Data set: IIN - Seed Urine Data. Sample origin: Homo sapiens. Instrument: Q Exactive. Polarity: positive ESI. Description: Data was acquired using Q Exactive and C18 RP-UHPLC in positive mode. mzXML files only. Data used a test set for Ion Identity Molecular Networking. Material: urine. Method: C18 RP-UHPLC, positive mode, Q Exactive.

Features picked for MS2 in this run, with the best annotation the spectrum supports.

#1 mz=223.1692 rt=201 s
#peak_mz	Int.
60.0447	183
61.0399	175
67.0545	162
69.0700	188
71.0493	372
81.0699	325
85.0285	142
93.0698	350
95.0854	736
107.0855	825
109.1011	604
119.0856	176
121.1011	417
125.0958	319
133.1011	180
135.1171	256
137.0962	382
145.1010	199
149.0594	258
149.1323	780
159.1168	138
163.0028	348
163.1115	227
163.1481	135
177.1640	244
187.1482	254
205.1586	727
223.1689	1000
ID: The ion is C14H23O2+. May be an in-source fragment.
Peak formulas, by exact mass: 67.0545 C5H7+ | 69.0700 C5H9+ | 71.0493 C4H7O+ | 81.0699 C6H9+ | 85.0285 C4H5O2+ | 93.0698 C7H9+ | 95.0854 C7H11+ | 107.0855 C8H11+ | 109.1011 C8H13+ | 119.0856 C9H11+ | 121.1011 C9H13+ | 125.0958 C8H13O+ (loss of C6H10O) | 133.1011 C10H13+ (loss of C4H10O2) | 135.1171 C10H15+ (loss of C4H8O2) | 137.0962 C9H13O+ (loss of C5H10O) | 145.1010 C11H13+ (loss of C3H10O2) | 149.1323 C11H17+ (loss of C3H6O2) | 159.1168 C12H15+ (loss of C2H8O2) | 163.1115 C11H15O+ (loss of C3H8O) | 163.1481 C12H19+ (loss of C2H4O2) | 177.1640 C13H21+ (loss of CH2O2) | 187.1482 C14H19+ (loss of 2 H2O) | 205.1586 C14H21O+ (loss of H2O) | 223.1689 C14H23O2+ (precursor)

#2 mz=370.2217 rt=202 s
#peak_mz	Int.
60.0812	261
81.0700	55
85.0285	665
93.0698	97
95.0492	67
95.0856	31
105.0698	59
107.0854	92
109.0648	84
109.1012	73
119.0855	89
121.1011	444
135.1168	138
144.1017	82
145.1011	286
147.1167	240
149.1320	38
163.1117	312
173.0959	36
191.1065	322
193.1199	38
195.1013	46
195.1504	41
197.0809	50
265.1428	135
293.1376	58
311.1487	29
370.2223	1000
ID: Fragments are those of a acylcarnitine. Mass fits CAR 12:3;O2, C19H31NO6, as [M+H]+.
Peak formulas, by exact mass: 60.0812 C3H10N+ | 81.0700 C6H9+ | 85.0285 C4H5O2+ | 93.0698 C7H9+ | 95.0492 C6H7O+ | 95.0856 C7H11+ | 105.0698 C8H9+ | 107.0854 C8H11+ | 109.0648 C7H9O+ | 109.1012 C8H13+ | 119.0855 C9H11+ | 121.1011 C9H13+ | 135.1168 C10H15+ | 144.1017 C7H14NO2+ | 145.1011 C11H13+ | 147.1167 C11H15+ | 149.1320 C11H17+ | 163.1117 C11H15O+ | 173.0959 C12H13O+ | 191.1065 C12H15O2+ | 195.1013 C11H15O3+ | 197.0809 C10H13O4+ | 265.1428 C15H21O4+ | 293.1376 C16H21O5+ (loss of C3H11NO) | 311.1487 C16H23O6+ (loss of C3H9N) | 370.2223 C19H32NO6+ (precursor)

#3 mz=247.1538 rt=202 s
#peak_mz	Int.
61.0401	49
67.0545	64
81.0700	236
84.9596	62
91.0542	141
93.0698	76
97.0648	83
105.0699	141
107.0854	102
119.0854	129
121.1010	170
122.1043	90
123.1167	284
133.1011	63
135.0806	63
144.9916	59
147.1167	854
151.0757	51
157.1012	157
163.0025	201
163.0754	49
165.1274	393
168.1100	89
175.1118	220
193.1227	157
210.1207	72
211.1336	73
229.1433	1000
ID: Ion C12H23O5+, likely [M+H]+ of C12H22O5; structure open.
Chance of each structure for C12H22O5 [M+H]+: 3-hydroxydodecanedioic acid, O=C(O)CCCCCCCCC(O)CC(=O)O: 0.30 | 6-hydroxydodecanedioic acid, O=C(O)CCCCCC(O)CCCCC(=O)O: 0.08 | 5-hydroxydodecanedioic acid, O=C(O)CCCCCCC(O)CCCC(=O)O: 0.05 | not listed: 0.57
Peak formulas, by exact mass: 67.0545 C5H7+ | 81.0700 C6H9+ | 91.0542 C7H7+ | 93.0698 C7H9+ | 97.0648 C6H9O+ | 105.0699 C8H9+ | 107.0854 C8H11+ | 119.0854 C9H11+ | 121.1010 C9H13+ | 123.1167 C9H15+ | 133.1011 C10H13+ | 135.0806 C9H11O+ | 147.1167 C11H15+ | 151.0757 C9H11O2+ (loss of C3H12O3) | 157.1012 C12H13+ (loss of H10O5) | 163.0754 C10H11O2+ (loss of C2H12O3) | 165.1274 C11H17O+ (loss of CH6O4) | 175.1118 C12H15O+ (loss of H8O4) | 193.1227 C12H17O2+ (loss of 3 H2O) | 211.1336 C12H19O3+ (loss of 2 H2O) | 229.1433 C12H21O4+ (loss of H2O)

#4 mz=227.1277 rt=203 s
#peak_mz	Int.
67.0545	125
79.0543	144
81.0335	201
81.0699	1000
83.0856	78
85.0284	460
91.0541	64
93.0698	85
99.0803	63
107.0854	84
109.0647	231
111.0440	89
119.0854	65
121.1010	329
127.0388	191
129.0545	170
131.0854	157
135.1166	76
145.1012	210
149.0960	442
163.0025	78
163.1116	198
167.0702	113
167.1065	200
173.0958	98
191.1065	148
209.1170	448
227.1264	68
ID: The ion is C12H19O4+.
Peak formulas, by exact mass: 67.0545 C5H7+ | 79.0543 C6H7+ | 81.0335 C5H5O+ | 81.0699 C6H9+ | 83.0856 C6H11+ | 85.0284 C4H5O2+ | 91.0541 C7H7+ | 93.0698 C7H9+ | 99.0803 C6H11O+ | 107.0854 C8H11+ | 109.0647 C7H9O+ | 111.0440 C6H7O2+ | 119.0854 C9H11+ | 121.1010 C9H13+ | 127.0388 C6H7O3+ | 129.0545 C6H9O3+ (loss of C6H10O) | 131.0854 C10H11+ (loss of C2H8O4) | 135.1166 C10H15+ (loss of C2H4O4) | 145.1012 C11H13+ (loss of CH6O4) | 149.0960 C10H13O+ (loss of C2H6O3) | 163.1116 C11H15O+ (loss of CH2O2 + H2O) | 167.0702 C9H11O3+ (loss of C3H8O) | 167.1065 C10H15O2+ (loss of C2H4O2) | 173.0958 C12H13O+ (loss of 3 H2O) | 191.1065 C12H15O2+ (loss of 2 H2O) | 209.1170 C12H17O3+ (loss of H2O) | 227.1264 C12H19O4+ (precursor)

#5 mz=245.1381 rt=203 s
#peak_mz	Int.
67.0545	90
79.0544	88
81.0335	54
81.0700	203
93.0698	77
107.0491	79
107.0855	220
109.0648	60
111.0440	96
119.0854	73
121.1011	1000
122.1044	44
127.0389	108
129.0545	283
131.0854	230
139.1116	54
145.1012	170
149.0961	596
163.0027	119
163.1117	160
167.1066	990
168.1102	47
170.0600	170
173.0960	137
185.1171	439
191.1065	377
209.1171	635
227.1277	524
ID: Ion C12H21O5+, likely [M+H]+ of C12H20O5; structure open.
Chance of each structure for C12H20O5 [M+H]+: 6-[5-(carboxymethyl)oxolan-2-yl]hexanoic acid, O=C(O)CCCCCC1CCC(CC(=O)O)O1: 0.11 | not listed: 0.89
Peak formulas, by exact mass: 67.0545 C5H7+ | 79.0544 C6H7+ | 81.0335 C5H5O+ | 81.0700 C6H9+ | 93.0698 C7H9+ | 107.0491 C7H7O+ | 107.0855 C8H11+ | 109.0648 C7H9O+ | 111.0440 C6H7O2+ | 119.0854 C9H11+ | 121.1011 C9H13+ | 127.0389 C6H7O3+ | 129.0545 C6H9O3+ | 131.0854 C10H11+ | 139.1116 C9H15O+ | 145.1012 C11H13+ | 149.0961 C10H13O+ (loss of C2H8O4) | 163.1117 C11H15O+ (loss of CH6O4) | 167.1066 C10H15O2+ (loss of C2H6O3) | 173.0960 C12H13O+ (loss of H8O4) | 185.1171 C10H17O3+ (loss of C2H4O2) | 191.1065 C12H15O2+ (loss of 3 H2O) | 209.1171 C12H17O3+ (loss of 2 H2O) | 227.1277 C12H19O4+ (loss of H2O)

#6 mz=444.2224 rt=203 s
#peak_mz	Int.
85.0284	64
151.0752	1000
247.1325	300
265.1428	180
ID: Ion C21H34NO9+, likely [M+NH4]+ of C21H30O9; structure open.
Chance of each structure for C21H30O9 [M+NH4]+: gamma-CEHC Glc, Cc1c(OC2OC(CO)C(O)C(O)C2O)cc2c(c1C)OC(C)(CCC(=O)O)CC2: 0.37 | not listed: 0.63
Peak formulas, by exact mass: 85.0284 C4H5O2+ | 151.0752 C9H11O2+ | 247.1325 C15H19O3+ | 265.1428 C15H21O4+

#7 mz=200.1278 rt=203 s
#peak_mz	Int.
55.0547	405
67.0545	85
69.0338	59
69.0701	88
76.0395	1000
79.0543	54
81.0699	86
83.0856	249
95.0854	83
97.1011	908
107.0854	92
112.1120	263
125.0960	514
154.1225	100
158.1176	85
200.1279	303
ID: The ion is C10H18NO3+.
Peak formulas, by exact mass: 55.0547 C4H7+ | 67.0545 C5H7+ | 69.0338 C4H5O+ | 69.0701 C5H9+ | 76.0395 C2H6NO2+ | 79.0543 C6H7+ | 81.0699 C6H9+ | 83.0856 C6H11+ | 95.0854 C7H11+ | 97.1011 C7H13+ | 107.0854 C8H11+ (loss of C2H7NO3) | 112.1120 C7H14N+ (loss of C3H4O3) | 125.0960 C8H13O+ (loss of C2H5NO2) | 154.1225 C9H16NO+ (loss of CH2O2) | 158.1176 C8H16NO2+ (loss of C2H2O) | 200.1279 C10H18NO3+ (precursor)

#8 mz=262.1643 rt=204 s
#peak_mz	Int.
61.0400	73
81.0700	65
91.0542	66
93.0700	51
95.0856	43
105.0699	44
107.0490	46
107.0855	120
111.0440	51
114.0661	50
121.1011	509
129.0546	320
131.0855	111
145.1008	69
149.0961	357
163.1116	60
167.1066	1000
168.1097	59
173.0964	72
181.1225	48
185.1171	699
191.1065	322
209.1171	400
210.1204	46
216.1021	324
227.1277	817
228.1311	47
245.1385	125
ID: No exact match. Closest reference: a known compound, CCCCCCC(C(=O)O)C(O)CC(=O)O ([M+NH4]+ 250.1649), shifted by +12.0000 (+C). (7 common, 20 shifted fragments) Likely C12H20O5, observed as [M+NH4]+. The scaffold is a hypothesis.
Peak formulas, by exact mass: 81.0700 C6H9+ | 91.0542 C7H7+ | 93.0700 C7H9+ | 95.0856 C7H11+ | 105.0699 C8H9+ | 107.0490 C7H7O+ | 107.0855 C8H11+ | 111.0440 C6H7O2+ | 121.1011 C9H13+ | 131.0855 C10H11+ | 145.1008 C11H13+ | 149.0961 C10H13O+ | 163.1116 C11H15O+ (loss of CH9NO4) | 167.1066 C10H15O2+ (loss of C2H9NO3) | 181.1225 C11H17O2+ (loss of CH7NO3) | 185.1171 C10H17O3+ (loss of C2H7NO2) | 191.1065 C12H15O2+ (loss of H9NO3) | 209.1171 C12H17O3+ (loss of 2 H2O + NH3) | 227.1277 C12H19O4+ (loss of H2O + NH3)

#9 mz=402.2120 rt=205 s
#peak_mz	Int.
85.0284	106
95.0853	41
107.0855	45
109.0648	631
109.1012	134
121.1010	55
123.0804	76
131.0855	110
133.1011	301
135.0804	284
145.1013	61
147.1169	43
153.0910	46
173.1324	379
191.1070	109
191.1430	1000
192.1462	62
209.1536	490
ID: Ion C19H32NO8+, likely [M+NH4]+ of C19H28O8; structure open.
Peak formulas, by exact mass: 85.0284 C4H5O2+ | 95.0853 C7H11+ | 107.0855 C8H11+ | 109.0648 C7H9O+ | 109.1012 C8H13+ | 121.1010 C9H13+ | 123.0804 C8H11O+ | 131.0855 C10H11+ | 133.1011 C10H13+ | 135.0804 C9H11O+ | 145.1013 C11H13+ | 147.1169 C11H15+ | 153.0910 C9H13O2+ | 173.1324 C13H17+ | 191.1070 C12H15O2+ | 191.1430 C13H19O+ | 209.1536 C13H21O2+

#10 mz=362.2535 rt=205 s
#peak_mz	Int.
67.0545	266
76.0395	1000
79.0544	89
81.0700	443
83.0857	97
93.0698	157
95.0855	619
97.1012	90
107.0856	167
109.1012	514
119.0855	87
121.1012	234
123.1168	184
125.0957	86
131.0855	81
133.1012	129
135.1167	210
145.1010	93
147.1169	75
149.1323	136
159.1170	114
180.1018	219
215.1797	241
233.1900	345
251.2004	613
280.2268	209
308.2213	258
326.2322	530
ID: Ion C18H36NO6+, likely [M+H]+ of C18H35NO6; structure open. Class: Carboxylic acids and derivatives.
Chance of each structure for C18H35NO6 [M+H]+: O=C(O)CNC(=O)CCCCCCCC(O)C(O)CCCCCCO (in silico): 0.16 | not listed: 0.84
Peak formulas, by exact mass: 67.0545 C5H7+ | 76.0395 C2H6NO2+ | 79.0544 C6H7+ | 81.0700 C6H9+ | 83.0857 C6H11+ | 93.0698 C7H9+ | 95.0855 C7H11+ | 97.1012 C7H13+ | 107.0856 C8H11+ | 109.1012 C8H13+ | 119.0855 C9H11+ | 121.1012 C9H13+ | 123.1168 C9H15+ | 125.0957 C8H13O+ | 131.0855 C10H11+ | 133.1012 C10H13+ | 135.1167 C10H15+ | 145.1010 C11H13+ | 147.1169 C11H15+ | 149.1323 C11H17+ | 159.1170 C12H15+ | 180.1018 C10H14NO2+ | 215.1797 C16H23+ | 233.1900 C16H25O+ | 251.2004 C16H27O2+ | 280.2268 C17H30NO2+ (loss of CH6O4) | 308.2213 C18H30NO3+ (loss of 3 H2O) | 326.2322 C18H32NO4+ (loss of 2 H2O)

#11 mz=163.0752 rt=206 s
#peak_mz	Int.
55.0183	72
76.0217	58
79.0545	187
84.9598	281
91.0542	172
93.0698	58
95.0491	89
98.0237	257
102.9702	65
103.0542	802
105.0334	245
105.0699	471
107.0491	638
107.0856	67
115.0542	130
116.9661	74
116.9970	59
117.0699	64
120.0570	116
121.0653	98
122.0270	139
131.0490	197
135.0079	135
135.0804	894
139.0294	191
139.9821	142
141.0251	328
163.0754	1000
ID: The ion is C10H11O2+. May be an in-source fragment.
Peak formulas, by exact mass: 55.0183 C3H3O+ | 79.0545 C6H7+ (loss of C4H4O2) | 91.0542 C7H7+ (loss of C3H4O2) | 93.0698 C7H9+ (loss of C3H2O2) | 95.0491 C6H7O+ (loss of C4H4O) | 103.0542 C8H7+ (loss of C2H4O2) | 105.0334 C7H5O+ (loss of C3H6O) | 105.0699 C8H9+ (loss of C2H2O2) | 107.0491 C7H7O+ (loss of C3H4O) | 107.0856 C8H11+ (loss of C2O2) | 115.0542 C9H7+ (loss of CH4O2) | 117.0699 C9H9+ (loss of CH2O2) | 120.0570 C8H8O+• | 121.0653 C8H9O+ (loss of C2H2O) | 131.0490 C9H7O+ (loss of CH4O) | 135.0804 C9H11O+ (loss of CO) | 163.0754 C10H11O2+ (precursor)

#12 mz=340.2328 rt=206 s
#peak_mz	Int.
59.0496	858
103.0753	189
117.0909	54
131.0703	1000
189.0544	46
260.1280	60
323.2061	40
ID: Ion C15H34NO7+, likely [M+NH4]+ of C15H30O7; structure open. Class: Organooxygen compounds.
Chance of each structure for C15H30O7 [M+NH4]+: CC(O)COC(C)COC(C)COC(C)COC(C)C(=O)O (in silico): 0.17 | not listed: 0.83
Peak formulas, by exact mass: 59.0496 C3H7O+ | 103.0753 C5H11O2+ | 117.0909 C6H13O2+ | 131.0703 C6H11O3+ | 323.2061 C15H31O7+ (loss of NH3)
